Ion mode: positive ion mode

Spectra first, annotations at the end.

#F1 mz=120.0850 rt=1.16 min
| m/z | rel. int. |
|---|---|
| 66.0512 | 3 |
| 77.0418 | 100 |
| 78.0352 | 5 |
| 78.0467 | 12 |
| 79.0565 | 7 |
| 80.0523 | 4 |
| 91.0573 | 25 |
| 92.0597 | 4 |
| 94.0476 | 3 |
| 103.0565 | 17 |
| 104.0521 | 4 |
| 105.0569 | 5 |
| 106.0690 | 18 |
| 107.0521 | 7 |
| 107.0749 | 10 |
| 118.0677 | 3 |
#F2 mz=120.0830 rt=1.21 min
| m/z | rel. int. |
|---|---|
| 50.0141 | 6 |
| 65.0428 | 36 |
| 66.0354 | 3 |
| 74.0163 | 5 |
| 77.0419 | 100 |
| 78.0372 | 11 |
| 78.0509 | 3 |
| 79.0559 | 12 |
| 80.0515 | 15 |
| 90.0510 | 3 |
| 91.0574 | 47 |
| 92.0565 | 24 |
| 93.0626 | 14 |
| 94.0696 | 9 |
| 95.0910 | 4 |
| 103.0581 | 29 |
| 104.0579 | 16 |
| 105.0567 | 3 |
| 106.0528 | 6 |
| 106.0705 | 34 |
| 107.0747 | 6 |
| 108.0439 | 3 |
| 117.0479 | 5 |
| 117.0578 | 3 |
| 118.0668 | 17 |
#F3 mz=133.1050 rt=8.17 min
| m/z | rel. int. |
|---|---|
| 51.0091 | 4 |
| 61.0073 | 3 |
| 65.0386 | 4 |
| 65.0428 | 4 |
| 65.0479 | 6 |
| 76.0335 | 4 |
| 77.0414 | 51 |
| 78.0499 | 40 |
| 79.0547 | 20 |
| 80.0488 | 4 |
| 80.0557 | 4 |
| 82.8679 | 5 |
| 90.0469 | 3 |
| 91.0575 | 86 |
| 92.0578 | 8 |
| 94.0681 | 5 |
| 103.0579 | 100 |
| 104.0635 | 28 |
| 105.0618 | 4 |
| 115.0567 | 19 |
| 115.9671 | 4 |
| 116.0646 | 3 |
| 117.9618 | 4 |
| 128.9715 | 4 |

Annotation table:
F1 (120.0850): The ion is C5H14NS+. Confidence 0.95.
Peak assignments: 77.0418 = C3H9S+ loss of C2H5N; 91.0573 = C4H11S+ loss of CH3N; 104.0521 = C4H10NS+ loss of CH4; 106.0690 = C4H12NS+ loss of CH2
F2 (120.0830): The ion is C5H14NS+.
Peak assignments: 77.0419 = C3H9S+ loss of C2H5N; 78.0372 = C2H8NS+ loss of C3H6; 91.0574 = C4H11S+ loss of CH3N; 103.0581 = C5H11S+ loss of NH3
F3 (133.1050): The ion is C7H17S+.
Peak assignments: 77.0414 = C3H9S+ loss of C4H8; 91.0575 = C4H11S+ loss of C3H6; 103.0579 = C5H11S+ loss of C2H6
Possible structures for C7H16S [M+H]+ (probability): 23% 1-ethyl-1-methylthiolane, CCS1(C)CCCC1; 4% 1,1-dimethylthiane, CS1(C)CCCCC1; 73% not listed
